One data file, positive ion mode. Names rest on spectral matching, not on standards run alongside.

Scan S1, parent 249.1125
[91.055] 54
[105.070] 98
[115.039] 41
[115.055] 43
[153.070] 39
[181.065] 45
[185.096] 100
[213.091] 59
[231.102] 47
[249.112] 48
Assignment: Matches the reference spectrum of 3-hydroxy-4-methoxy-2-(2-phenylethyl)-2,3-dihydropyran-6-one. Formula C14H16O4, ion [M+H]+, structure COC1=CC(=O)OC(CCc2ccccc2)C1O. A positional isomer or stereoisomer could give the same spectrum. RT 15.0 min.
Assigned peaks: m/z 249.112 precursor; m/z 231.102 C14H15O3+ loss of H2O; m/z 213.091 C14H13O2+ loss of 2 H2O; m/z 185.096 C13H13O+ loss of CH2O2 + H2O; m/z 181.065 C13H9O+ loss of CH8O3; m/z 153.070 C12H9+ loss of C2H8O4; m/z 115.055 C9H7+ loss of C5H10O4; m/z 115.039 C5H7O3+ loss of C9H10O; m/z 105.070 C8H9+ loss of C6H8O4; m/z 91.055 C7H7+ benzyl/tropylium

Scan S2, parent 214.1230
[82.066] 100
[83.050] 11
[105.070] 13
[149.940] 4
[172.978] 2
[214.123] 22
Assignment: Ion formula C14H16NO+; adduct and structure open. RT 15.0 min.
Assigned peaks: m/z 214.123 precursor; m/z 105.070 C8H9+ loss of C6H7NO; m/z 83.050 C5H7O+ loss of C9H9N; m/z 82.066 C5H8N+ loss of C9H8O
Structure candidates for C14H17NO2 [M+H-H2O]+, most likely first: 0.17 O=C(CCc1ccccc1)N1C=CC(O)CC1; 0.83 not listed

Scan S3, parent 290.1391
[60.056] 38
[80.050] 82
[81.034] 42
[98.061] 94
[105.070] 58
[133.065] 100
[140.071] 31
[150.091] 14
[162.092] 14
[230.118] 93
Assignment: Ion formula C16H20NO4+; adduct and structure open. RT 15.2 min.
Assigned peaks: m/z 230.118 C14H16NO2+ loss of C2H4O2; m/z 162.092 C10H12NO+ loss of C6H8O3; m/z 150.091 C9H12NO+ loss of C7H8O3; m/z 140.071 C7H10NO2+ loss of C9H10O2; m/z 133.065 C9H9O+ loss of C7H11NO3; m/z 105.070 C8H9+ loss of C8H11NO4; m/z 98.061 C5H8NO+ loss of C11H12O3; m/z 81.034 C5H5O+; m/z 80.050 C5H6N+

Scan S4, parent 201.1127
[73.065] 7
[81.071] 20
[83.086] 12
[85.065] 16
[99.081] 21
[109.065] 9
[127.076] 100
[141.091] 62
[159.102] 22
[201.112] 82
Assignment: Ion formula C10H17O4+; adduct and structure open. RT 15.3 min.
Assigned peaks: m/z 201.112 precursor; m/z 159.102 C8H15O3+ loss of C2H2O; m/z 141.091 C8H13O2+ loss of C2H4O2; m/z 127.076 C7H11O2+ loss of C3H6O2; m/z 109.065 C7H9O+ loss of C3H8O3; m/z 99.081 C6H11O+ loss of C4H6O3; m/z 85.065 C5H9O+ loss of C5H8O3; m/z 83.086 C6H11+ loss of C4H6O4; m/z 81.071 C6H9+ loss of C4H8O4; m/z 73.065 C4H9O+ loss of C6H8O3

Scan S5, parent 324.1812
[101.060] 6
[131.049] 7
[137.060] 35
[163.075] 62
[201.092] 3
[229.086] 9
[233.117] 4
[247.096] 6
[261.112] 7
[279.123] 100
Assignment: Best ion formula, uncertain: C17H26NO5+. RT 15.3 min.
Assigned peaks: m/z 279.123 C15H19O5+ loss of C2H7N; m/z 261.112 C15H17O4+ loss of C2H9NO; m/z 247.096 C14H15O4+ loss of C3H11NO; m/z 229.086 C14H13O3+ loss of C3H13NO2; m/z 163.075 C10H11O2+ loss of C7H15NO3; m/z 137.060 C8H9O2+ loss of C9H17NO3; m/z 131.049 C9H7O+ loss of C8H19NO4; m/z 101.060 C5H9O2+

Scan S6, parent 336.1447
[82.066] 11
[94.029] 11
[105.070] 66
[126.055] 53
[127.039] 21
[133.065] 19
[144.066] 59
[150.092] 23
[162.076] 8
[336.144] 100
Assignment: Ion formula C17H22NO6+; adduct and structure open. RT 15.3 min.
Assigned peaks: m/z 336.144 precursor; m/z 162.076 C6H12NO4+ loss of C11H10O2; m/z 150.092 C9H12NO+ loss of C8H10O5; m/z 144.066 C6H10NO3+ loss of C11H12O3; m/z 133.065 C9H9O+; m/z 127.039 C6H7O3+; m/z 126.055 C6H8NO2+; m/z 105.070 C8H9+; m/z 94.029 C5H4NO+; m/z 82.066 C5H8N+

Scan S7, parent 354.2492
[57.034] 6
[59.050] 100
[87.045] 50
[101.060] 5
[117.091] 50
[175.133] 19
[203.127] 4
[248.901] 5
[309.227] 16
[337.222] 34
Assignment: Ion C16H36NO7+, likely [M+NH4]+ of C16H32O7; structure open. RT 15.4 min.
Assigned peaks: m/z 337.222 C16H33O7+ loss of NH3; m/z 309.227 C15H33O6+ loss of CH3NO; m/z 175.133 C9H19O3+ loss of C7H17NO4; m/z 117.091 C6H13O2+; m/z 101.060 C5H9O2+; m/z 87.045 C4H7O2+; m/z 59.050 C3H7O+; m/z 57.034 C3H5O+
Structure candidates for C16H32O7 [M+NH4]+, most likely first: 0.11 CC(O)COC(C)COC(C)COC(C)COC(C)COC=O (in silico); 0.05 CC(COC(C)COC(C)COC(C)COC(C)CO)OC=O (in silico); 0.84 not listed

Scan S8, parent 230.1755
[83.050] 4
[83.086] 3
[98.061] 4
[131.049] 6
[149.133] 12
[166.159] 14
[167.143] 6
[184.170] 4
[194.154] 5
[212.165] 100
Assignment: Ion C12H24NO3+, likely [M+H]+ of C12H23NO3; structure open. Likely class: Fatty Acyls. RT 15.5 min.
Assigned peaks: m/z 212.165 C12H22NO2+ loss of H2O; m/z 194.154 C12H20NO+ loss of 2 H2O; m/z 184.170 C11H22NO+ loss of CH2O2; m/z 167.143 C11H19O+ loss of CH5NO2; m/z 166.159 C11H20N+ loss of CH2O2 + H2O; m/z 149.133 C11H17+ loss of CH7NO3; m/z 83.050 C5H7O+ loss of C7H17NO2
Structure candidates for C12H23NO3 [M+H]+, most likely first: 0.21 12-amino-12-oxododecanoic acid, NC(=O)CCCCCCCCCCC(=O)O (in silico); 0.79 not listed

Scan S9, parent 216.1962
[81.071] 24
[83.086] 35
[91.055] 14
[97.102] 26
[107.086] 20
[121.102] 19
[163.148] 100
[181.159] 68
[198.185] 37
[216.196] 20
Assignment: Ion formula C12H26NO2+; adduct and structure open. RT 16.0 min.
Assigned peaks: m/z 216.196 precursor; m/z 198.185 C12H24NO+ loss of H2O; m/z 181.159 C12H21O+ loss of H2O + NH3; m/z 163.148 C12H19+ loss of 2 H2O + NH3; m/z 121.102 C9H13+ loss of C3H13NO2; m/z 107.086 C8H11+ loss of C4H15NO2; m/z 97.102 C7H13+ loss of C5H13NO2; m/z 91.055 C7H7+ loss of C5H19NO2; m/z 83.086 C6H11+ loss of C6H15NO2; m/z 81.071 C6H9+ loss of C6H17NO2

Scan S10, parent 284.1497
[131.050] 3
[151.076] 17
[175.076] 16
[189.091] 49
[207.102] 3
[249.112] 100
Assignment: Best ion formula, uncertain: C14H22NO5+. RT 16.0 min.
Assigned peaks: m/z 249.112 C14H17O4+ loss of H2O + NH3; m/z 189.091 C12H13O2+ loss of C2H9NO3; m/z 175.076 C11H11O2+ loss of C3H11NO3; m/z 151.076 C9H11O2+ loss of C5H11NO3

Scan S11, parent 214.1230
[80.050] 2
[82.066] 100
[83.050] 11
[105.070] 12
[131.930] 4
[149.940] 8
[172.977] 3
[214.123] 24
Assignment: Ion formula C14H16NO+; adduct and structure open. RT 16.1 min.
Assigned peaks: m/z 214.123 precursor; m/z 105.070 C8H9+ loss of C6H7NO; m/z 83.050 C5H7O+ loss of C9H9N; m/z 82.066 C5H8N+ loss of C9H8O
Structure candidates for C14H17NO2 [M+H-H2O]+, most likely first: 0.17 O=C(CCc1ccccc1)N1C=CC(O)CC1; 0.83 not listed

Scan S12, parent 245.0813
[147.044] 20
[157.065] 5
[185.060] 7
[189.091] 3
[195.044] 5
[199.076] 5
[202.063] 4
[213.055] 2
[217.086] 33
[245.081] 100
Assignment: Level 2: 6-[2-(4-Hydroxyphenyl)ethenyl]-4-methoxypyran-2-one | C14H12O4 | [M+H]+ | COc1cc(C=Cc2ccc(O)cc2)oc(=O)c1. RT 16.2 min.
Assigned peaks: m/z 245.081 precursor; m/z 217.086 C13H13O3+ loss of CO; m/z 213.055 C13H9O3+ loss of CH4O; m/z 202.063 C12H10O3+•; m/z 199.076 C13H11O2+ loss of CH2O2; m/z 195.044 C13H7O2+ loss of CH6O2; m/z 189.091 C12H13O2+ loss of C2O2; m/z 185.060 C12H9O2+ loss of C2H4O2; m/z 157.065 C11H9O+ loss of C3H4O3; m/z 147.044 C9H7O2+ loss of C5H6O2

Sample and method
Source: Piper methysticum
Mass spectrometer: Q Exactive
Material: stem
Strain: Honokane
Study: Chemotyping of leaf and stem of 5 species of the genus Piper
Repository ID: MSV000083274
